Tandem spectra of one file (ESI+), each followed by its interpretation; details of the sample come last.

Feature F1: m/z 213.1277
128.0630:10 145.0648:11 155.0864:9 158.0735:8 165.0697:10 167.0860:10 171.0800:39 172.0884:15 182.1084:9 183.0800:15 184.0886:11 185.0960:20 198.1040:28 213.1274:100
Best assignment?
Composition C15H17O+; not identified further. Retention 6.0 min.

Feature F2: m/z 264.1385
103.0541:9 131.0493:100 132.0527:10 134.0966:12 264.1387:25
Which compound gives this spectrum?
Peaks explained: 134.0966 C9H12N+, 131.0493 C9H7O+, 103.0541 C8H7+. C18H18NO+; most likely C18H17NO as [M+H]+. No structure assigned. Retention 6.2 min.
Chance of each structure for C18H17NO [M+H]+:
  0.49 N-methyl-3-phenyl-N-[(Z)-2-phenylethenyl]prop-2-enamide, CN(C=Cc1ccccc1)C(=O)C=Cc1ccccc1
  0.51 not listed

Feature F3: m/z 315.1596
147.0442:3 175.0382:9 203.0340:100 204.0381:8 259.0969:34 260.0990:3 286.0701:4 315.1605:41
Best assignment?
Peaks explained: 259.0969 C15H15O4+, 203.0340 C11H7O4+. C19H23O4+; most likely C19H22O4 as [M+H]+. No structure assigned. Retention 6.3 min.
Chance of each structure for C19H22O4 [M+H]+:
  0.23 Eriosemation, CC(C)=CCc1c(O)c(CC=C(C)C)c2occc(=O)c2c1O
  0.77 not listed

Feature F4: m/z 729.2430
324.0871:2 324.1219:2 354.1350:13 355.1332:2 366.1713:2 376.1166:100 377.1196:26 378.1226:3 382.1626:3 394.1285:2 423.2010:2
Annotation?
Peaks explained: 376.1166 C20H19NNaO5+, 354.1350 C20H20NO5+. Composition C40H38N2NaO10+; not identified further. Retention 6.5 min.

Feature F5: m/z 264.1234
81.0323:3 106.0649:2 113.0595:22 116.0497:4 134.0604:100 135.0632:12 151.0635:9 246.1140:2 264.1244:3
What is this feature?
C14H18NO4+; most likely C14H17NO4 as [M+H]+. No structure assigned. Likely class: Benzene and substituted derivatives. Retention 6.6 min.

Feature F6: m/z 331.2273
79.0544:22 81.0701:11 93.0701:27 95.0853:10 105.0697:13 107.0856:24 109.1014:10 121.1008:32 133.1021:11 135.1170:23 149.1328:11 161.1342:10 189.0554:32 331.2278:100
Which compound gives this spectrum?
Fragment formulas: 189.0554 C11H9O3+, 121.1008 C9H13+, 93.0701 C7H9+. Composition C21H31O3+; not identified further. Retention 6.9 min.

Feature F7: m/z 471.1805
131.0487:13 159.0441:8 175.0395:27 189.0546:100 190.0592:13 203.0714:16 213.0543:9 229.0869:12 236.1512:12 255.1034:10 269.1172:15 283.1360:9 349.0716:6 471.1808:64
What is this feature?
C29H27O6+; most likely C29H26O6 as [M+H]+. No structure assigned. Likely class: Coumarins and derivatives. Retention 6.9 min.

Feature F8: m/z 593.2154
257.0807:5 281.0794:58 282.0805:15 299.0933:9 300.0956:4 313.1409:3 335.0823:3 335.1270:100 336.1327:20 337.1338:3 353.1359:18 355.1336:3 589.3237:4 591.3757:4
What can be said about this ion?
C34H34NaO8+; most likely C34H34O8 as [M+Na]+. No structure assigned. Likely class: Coumarins and derivatives. Retention 7.0 min.

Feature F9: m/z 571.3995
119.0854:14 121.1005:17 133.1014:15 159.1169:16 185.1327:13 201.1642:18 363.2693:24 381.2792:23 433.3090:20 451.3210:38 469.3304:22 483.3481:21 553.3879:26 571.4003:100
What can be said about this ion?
Composition C35H55O6+; not identified further. Retention 7.2 min.

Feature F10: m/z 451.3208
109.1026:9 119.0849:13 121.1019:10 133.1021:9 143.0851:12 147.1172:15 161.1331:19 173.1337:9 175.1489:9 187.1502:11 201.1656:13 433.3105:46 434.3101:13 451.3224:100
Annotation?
Composition C30H43O3+; not identified further. Retention 7.3 min.

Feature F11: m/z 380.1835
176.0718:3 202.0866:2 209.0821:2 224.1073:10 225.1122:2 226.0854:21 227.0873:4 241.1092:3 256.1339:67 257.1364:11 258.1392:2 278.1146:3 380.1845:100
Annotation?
Fragment formulas: 278.1146 C16H17NNaO2+, 256.1339 C16H18NO2+, 224.1073 C15H14NO+. C21H27NNaO4+; most likely C21H27NO4 as [M+Na]+. No structure assigned. Likely class: Quinolines and derivatives. Retention 7.4 min.

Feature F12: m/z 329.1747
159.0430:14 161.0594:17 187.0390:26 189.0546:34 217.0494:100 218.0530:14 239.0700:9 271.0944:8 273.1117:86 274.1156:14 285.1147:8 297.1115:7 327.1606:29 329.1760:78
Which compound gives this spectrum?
Peaks explained: 273.1117 C16H17O4+, 217.0494 C12H9O4+. C20H25O4+; most likely C20H24O4 as [M+H]+. No structure assigned. Retention 7.5 min.

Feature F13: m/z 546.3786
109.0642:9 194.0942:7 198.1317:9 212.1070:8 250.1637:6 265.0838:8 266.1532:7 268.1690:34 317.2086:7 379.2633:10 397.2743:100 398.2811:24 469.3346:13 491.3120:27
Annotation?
Main product ions: 397.2743 C26H37O3+, 268.1690 C18H22NO+, 212.1070 C14H14NO+, 109.0642 C7H9O+. Composition C32H52NO6+; not identified further. Retention 7.5 min.

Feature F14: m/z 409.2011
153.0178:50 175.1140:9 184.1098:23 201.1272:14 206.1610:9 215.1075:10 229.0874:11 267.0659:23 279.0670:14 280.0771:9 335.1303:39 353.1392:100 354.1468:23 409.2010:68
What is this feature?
Fragments: 353.1392 C21H21O5+, 153.0178 C7H5O4+. C25H29O5+; most likely C25H28O5 as [M+H]+. No structure assigned. Retention 7.7 min.
Chance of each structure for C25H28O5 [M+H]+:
  0.36 Abyssinone V, CC(C)=CCc1cc(C2CC(=O)c3c(O)cc(O)cc3O2)cc(CC=C(C)C)c1O
  0.05 CC(C)=CCc1cc(C2CC(=O)c3c(O)cc(O)cc3O2)cc2c1OC(C)(C)CC2
  0.59 not listed

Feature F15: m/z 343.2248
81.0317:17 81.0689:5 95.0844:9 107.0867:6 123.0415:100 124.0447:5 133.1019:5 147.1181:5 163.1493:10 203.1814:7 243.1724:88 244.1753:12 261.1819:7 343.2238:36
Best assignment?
C20H32NaO3+; most likely C20H32O3 as [M+Na]+. No structure assigned. Likely class: Prenol lipids. Retention 7.7 min.

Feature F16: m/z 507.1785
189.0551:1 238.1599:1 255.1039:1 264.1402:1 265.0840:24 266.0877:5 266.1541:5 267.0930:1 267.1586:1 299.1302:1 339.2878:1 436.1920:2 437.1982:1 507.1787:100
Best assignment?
Composition C30H28NaO6+; not identified further. Likely class: Coumarins and derivatives. This ion alone may not settle the call. Retention 7.7 min.

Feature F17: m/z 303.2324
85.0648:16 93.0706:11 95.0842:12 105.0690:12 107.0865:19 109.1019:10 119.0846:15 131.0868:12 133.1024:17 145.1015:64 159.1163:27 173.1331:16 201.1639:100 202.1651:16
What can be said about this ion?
Composition C20H31O2+; not identified further. Likely class: Prenol lipids. Retention 7.8 min.

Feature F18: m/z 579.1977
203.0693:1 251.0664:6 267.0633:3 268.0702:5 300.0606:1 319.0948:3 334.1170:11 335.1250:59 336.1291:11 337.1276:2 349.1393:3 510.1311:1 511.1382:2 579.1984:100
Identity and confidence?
C33H32NaO8+; most likely C33H32O8 as [M+Na]+. No structure assigned. Retention 7.9 min.
Chance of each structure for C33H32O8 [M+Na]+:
  0.09 C=CC(C)(C)c1c2c(c(OC3c4c(ccc5ccc(=O)oc45)OC(C)(C)C3O)c3ccc(=O)oc13)C=CC(C)(C)O2
  0.03 C=CC(C)(C)c1c2c(cc3ccc(=O)oc13)C(OC1c3c(ccc4ccc(=O)oc34)OC(C)(C)C1O)=CC(C)(C)O2
  0.88 not listed

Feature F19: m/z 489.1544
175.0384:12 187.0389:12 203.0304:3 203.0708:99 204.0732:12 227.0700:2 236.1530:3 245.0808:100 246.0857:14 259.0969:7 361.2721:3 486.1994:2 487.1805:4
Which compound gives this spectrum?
Composition C28H25O8+; not identified further. Likely class: Coumarins and derivatives. Retention 7.9 min.

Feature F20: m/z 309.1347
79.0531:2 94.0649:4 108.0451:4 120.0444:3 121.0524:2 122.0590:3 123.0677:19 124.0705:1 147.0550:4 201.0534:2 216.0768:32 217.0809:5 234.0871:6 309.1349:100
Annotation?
C17H17N4O2+; most likely C17H16N4O2 as [M+H]+. No structure assigned. Retention 8.2 min.
Chance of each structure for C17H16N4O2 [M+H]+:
  0.21 COc1ccccc1N=NC1C(=O)N(c2ccccc2)N=C1C
  0.79 not listed

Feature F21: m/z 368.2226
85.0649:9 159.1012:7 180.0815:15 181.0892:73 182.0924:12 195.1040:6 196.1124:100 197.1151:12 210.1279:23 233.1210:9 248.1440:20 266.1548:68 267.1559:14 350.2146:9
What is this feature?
Fragments: 266.1548 C18H20NO+, 196.1124 C14H14N+. Composition C23H30NO3+; not identified further. Retention 8.4 min.

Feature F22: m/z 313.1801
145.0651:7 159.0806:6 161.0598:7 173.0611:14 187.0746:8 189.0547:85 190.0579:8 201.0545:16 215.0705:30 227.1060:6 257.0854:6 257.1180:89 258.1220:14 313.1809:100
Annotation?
Fragment formulas: 257.1180 C16H17O3+, 189.0547 C11H9O3+. C20H25O3+; most likely C20H24O3 as [M+H]+. No structure assigned. Retention 8.5 min.

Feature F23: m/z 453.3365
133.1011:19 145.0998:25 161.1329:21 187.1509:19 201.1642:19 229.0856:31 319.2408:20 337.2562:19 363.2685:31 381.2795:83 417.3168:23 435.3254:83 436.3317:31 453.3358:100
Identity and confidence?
Composition C30H45O3+; not identified further. Retention 8.6 min.

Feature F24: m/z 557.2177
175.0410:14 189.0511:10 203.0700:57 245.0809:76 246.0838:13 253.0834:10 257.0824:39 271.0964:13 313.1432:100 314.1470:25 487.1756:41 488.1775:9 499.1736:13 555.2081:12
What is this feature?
C33H33O8+; most likely C33H32O8 as [M+H]+. No structure assigned. Retention 9.5 min.

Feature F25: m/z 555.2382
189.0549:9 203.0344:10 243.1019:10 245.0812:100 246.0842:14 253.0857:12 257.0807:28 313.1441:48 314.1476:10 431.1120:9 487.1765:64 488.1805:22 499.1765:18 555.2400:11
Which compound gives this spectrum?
Main product ions: 487.1765 C29H27O7+, 245.0812 C14H13O4+. C34H35O7+; most likely C34H34O7 as [M+H]+. No structure assigned. Retention 9.5 min.

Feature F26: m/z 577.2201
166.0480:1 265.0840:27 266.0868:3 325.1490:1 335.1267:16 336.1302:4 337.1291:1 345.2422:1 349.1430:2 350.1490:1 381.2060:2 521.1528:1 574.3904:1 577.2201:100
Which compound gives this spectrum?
C34H34NaO7+; most likely C34H34O7 as [M+Na]+. No structure assigned. Likely class: Coumarins and derivatives. Retention 9.5 min.
Chance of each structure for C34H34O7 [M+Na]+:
  0.12 C=CC(C)(C)c1c2c3c(c4ccc(=O)oc14)OC(C)(C=Cc1c(OC)ccc4ccc(=O)oc14)CC3CC(C)(C)O2
  0.07 C=CC(C)(C)c1c2c3c(c4ccc(=O)oc14)OC(C)(C=Cc1cc4ccc(=O)oc4cc1OC)CC3CC(C)(C)O2 (in silico)
  0.81 not listed

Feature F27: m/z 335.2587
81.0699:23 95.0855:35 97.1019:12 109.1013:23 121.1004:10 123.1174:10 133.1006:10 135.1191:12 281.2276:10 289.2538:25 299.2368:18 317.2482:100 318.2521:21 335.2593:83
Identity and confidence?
Fragment formulas: 317.2482 C21H33O2+, 289.2538 C20H33O+, 109.1013 C8H13+, 95.0855 C7H11+. Composition C21H35O3+; not identified further. Retention 9.6 min.

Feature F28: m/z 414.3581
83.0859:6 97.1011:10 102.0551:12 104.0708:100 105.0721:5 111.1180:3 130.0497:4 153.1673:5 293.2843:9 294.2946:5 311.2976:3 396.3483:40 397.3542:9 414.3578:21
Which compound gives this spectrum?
Composition C24H48NO4+; not identified further. Likely class: Carboxylic acids and derivatives. Retention 9.7 min.

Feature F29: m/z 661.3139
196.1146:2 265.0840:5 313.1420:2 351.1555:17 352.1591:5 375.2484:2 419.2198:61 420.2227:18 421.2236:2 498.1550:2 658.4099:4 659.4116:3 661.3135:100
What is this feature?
Unassigned. Retention 10.1 min.

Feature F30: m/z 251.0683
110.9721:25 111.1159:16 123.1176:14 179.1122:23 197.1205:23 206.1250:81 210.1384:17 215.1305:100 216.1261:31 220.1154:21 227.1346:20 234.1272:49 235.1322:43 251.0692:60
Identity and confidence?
Unknown. Retention 10.2 min.

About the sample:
Organism or sample type: Citrus sinensis
Acquired on: maXis 4G
Preparation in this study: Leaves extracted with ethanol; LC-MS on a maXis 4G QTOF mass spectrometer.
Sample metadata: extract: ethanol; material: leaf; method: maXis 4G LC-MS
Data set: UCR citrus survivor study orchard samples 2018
